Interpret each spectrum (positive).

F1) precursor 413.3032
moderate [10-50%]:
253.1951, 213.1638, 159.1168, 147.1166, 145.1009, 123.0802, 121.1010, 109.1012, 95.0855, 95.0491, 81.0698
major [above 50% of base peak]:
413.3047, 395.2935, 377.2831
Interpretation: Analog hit: 5beta-Bufol | CC(CCCC(C)(O)CO)C1CCC2C3C(O)CC4CC(O)CCC4(C)C3CC(O)C12C | [M+H-2H2O]+ | delta -4.0313 | -H4. Ion formula C27H41O3+. The link is tentative. Observed at 5.6 min.

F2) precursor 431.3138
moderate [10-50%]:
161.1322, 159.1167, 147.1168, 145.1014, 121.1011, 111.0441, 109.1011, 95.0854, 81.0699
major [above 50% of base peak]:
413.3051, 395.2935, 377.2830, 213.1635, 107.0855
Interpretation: The ion is C27H43O4+. Confidence 1.00. Observed at 5.6 min.

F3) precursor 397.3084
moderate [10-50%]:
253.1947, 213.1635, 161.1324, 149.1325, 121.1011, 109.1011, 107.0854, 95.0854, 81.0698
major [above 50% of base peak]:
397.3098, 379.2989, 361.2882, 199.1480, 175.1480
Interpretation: The ion is C27H41O2+. Confidence 0.99. Observed at 5.7 min.

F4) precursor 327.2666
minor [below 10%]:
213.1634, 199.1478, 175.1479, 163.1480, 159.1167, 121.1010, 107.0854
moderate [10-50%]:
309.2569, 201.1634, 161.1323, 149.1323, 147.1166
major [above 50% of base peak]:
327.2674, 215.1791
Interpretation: Assigned ions: 309.2569 C23H33+, 215.1791 C16H23+. The ion is C23H35O+. Likely class: Steroids and steroid derivatives. Confidence 1.00. Observed at 5.7 min.

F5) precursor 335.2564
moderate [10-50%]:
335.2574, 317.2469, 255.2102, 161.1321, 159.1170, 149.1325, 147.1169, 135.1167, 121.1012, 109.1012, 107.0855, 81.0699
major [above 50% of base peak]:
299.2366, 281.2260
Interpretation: Assigned ions: 299.2366 C21H31O+, 281.2260 C21H29+, 147.1169 C11H15+. Formula C21H34O3, ion [M+H]+. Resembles 11-Keto-pregnanediol (CC(O)C1CCC2C3CCC4CC(O)CCC4(C)C3C(=O)CC12C) but not peak for peak; possibly an isomer. Observed at 5.7 min.

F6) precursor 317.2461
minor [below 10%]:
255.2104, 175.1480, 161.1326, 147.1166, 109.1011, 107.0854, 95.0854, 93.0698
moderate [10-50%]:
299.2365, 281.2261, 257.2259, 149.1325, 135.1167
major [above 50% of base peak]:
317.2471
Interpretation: Assigned ions: 299.2365 C21H31O+, 149.1325 C11H17+, 135.1167 C10H15+. The ion is C21H33O2+. Confidence 1.00. Observed at 5.7 min.

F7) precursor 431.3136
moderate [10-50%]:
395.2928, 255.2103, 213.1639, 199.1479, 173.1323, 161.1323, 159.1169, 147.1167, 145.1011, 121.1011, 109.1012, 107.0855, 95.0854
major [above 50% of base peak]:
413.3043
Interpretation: Fragments: 413.3043 C27H41O3+, 159.1169 C12H15+, 95.0854 C7H11+. The ion is C27H43O4+. Confidence 1.00. Observed at 5.7 min.

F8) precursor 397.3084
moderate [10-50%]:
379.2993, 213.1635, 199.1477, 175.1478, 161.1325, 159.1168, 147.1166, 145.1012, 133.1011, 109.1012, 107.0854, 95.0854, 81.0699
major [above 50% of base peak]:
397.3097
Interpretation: The ion is C27H41O2+. Likely class: Steroids and steroid derivatives. Confidence 1.00. Observed at 5.8 min.

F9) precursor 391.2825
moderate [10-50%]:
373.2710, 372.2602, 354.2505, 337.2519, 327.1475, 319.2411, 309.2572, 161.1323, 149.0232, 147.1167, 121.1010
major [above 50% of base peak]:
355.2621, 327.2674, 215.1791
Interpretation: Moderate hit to 12-Ketolithocholic acid, CC(CCC(=O)O)C1CCC2C3CCC4CC(O)CCC4(C)C3CC(=O)C12C; C24H38O4 as [M+H]+. The formula is firmer than the structure. Observed at 5.8 min.

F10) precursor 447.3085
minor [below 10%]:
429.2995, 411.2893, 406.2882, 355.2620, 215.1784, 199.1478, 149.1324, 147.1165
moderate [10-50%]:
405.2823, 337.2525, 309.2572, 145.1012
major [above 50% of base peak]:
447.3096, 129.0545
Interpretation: The ion is C27H43O5+. Confidence 0.96. Observed at 5.8 min.

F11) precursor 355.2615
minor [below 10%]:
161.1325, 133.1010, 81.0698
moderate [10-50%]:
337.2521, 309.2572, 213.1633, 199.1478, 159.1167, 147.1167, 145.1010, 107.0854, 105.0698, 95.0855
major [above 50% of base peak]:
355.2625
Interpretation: Main product ions: 145.1010 C11H13+, 107.0854 C8H11+. The ion is C24H35O2+. Confidence 1.00. Observed at 5.8 min.

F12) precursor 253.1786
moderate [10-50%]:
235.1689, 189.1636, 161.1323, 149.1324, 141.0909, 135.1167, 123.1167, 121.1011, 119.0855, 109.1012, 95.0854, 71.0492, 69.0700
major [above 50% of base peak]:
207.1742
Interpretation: C15H25O3+; most likely C15H24O3 as [M+H]+. No structure assigned. Confidence 0.88. Observed at 5.8 min.

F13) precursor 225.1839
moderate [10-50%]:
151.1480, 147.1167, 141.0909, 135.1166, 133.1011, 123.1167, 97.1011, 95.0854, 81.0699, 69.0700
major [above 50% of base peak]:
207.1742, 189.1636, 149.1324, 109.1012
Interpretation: Main product ions: 207.1742 C14H23O+, 189.1636 C14H21+, 149.1324 C11H17+. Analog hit: 12-Hydroxy lauric acid | O=C(O)CCCCCCCCCCCO | [M+H-H2O]+ | delta +26.0157 | +C2H2. That gives C14H25O2+. Probably C2H2 more (two carbons and a double bond); the site is not known. Treat the relationship as a lead only. Observed at 5.8 min.

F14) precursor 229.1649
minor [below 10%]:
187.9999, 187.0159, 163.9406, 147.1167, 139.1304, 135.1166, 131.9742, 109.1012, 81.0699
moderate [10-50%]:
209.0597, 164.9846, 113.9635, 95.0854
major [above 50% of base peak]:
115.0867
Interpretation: Main product ions: 115.0867 C5H11N2O+, 95.0854 C7H11+. The ion is C10H21N4O2+. Confidence 0.99. Observed at 5.8 min.

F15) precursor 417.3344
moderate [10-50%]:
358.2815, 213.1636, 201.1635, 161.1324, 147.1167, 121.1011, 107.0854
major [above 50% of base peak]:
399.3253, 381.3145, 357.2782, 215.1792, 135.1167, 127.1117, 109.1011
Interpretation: Fragments: 381.3145 C27H41O+, 215.1792 C16H23+. The ion is C27H45O3+. Likely class: Steroids and steroid derivatives. Confidence 1.00. Observed at 5.8 min.

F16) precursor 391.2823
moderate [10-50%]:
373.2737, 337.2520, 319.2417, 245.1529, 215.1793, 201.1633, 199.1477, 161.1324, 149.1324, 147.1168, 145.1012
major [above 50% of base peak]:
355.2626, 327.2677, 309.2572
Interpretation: Main product ions: 355.2626 C24H35O2+, 337.2520 C24H33O+, 327.2677 C23H35O+, 309.2572 C23H33+. Level 2: 12-Ketolithocholic acid | C24H38O4 | [M+H]+ | CC(CCC(=O)O)C1CCC2C3CCC4CC(O)CCC4(C)C3CC(=O)C12C. Observed at 5.9 min.

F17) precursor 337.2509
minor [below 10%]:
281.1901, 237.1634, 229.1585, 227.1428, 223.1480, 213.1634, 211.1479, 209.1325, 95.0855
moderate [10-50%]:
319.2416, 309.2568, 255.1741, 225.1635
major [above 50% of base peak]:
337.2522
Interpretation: The ion is C24H33O+. Confidence 0.90. Observed at 5.9 min.

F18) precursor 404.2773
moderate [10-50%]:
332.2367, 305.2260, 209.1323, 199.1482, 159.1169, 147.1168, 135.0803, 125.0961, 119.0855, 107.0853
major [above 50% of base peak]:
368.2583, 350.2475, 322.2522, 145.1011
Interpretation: Main product ions: 368.2583 C24H34NO2+, 350.2475 C24H32NO+, 322.2522 C23H32N+. Level 3: related to the [M+H]+ ion of 3a-7,12-diketo-cholanic-acid, CC(CCC(=O)O)C1CCC2C3C(=O)CC4CC(O)CCC4(C)C3CC(=O)C12C, with +HN -O (-0.9840 Da). So [M+H]+ of C24H37NO4. The formula is firmer than the structure. Observed at 5.9 min.

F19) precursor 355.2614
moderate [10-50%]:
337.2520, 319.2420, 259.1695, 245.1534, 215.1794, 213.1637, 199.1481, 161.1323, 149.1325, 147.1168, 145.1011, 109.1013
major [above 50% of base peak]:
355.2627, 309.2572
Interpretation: Fragments: 337.2520 C24H33O+, 309.2572 C23H33+, 215.1794 C16H23+, 161.1323 C12H17+, 147.1168 C11H15+, 145.1011 C11H13+. The ion is C24H35O2+. Possibly formed in the source. Confidence 1.00. Observed at 5.9 min.

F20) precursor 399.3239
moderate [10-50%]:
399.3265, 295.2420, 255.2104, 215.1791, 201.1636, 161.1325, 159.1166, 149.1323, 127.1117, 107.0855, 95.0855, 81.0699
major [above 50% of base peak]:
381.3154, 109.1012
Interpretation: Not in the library, but it fragments like Elemonic acid (CC(C)=CCCC(C(=O)O)C1CCC2(C)C3=C(CCC12C)C1(C)CCC(=O)C(C)(C)C1CC3) offset by -56.0262 = -C3H4O. That gives C27H42O2 ([M+H]+). Treat the relationship as a lead only. Possibly an in-source product of F15. Observed at 5.9 min.

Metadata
Source: Felis chaus
Instrument: Q Exactive
Material: feces
Extract: 50% methanol
Method: LC-MS/MS, Q Exactive, DDA
Project: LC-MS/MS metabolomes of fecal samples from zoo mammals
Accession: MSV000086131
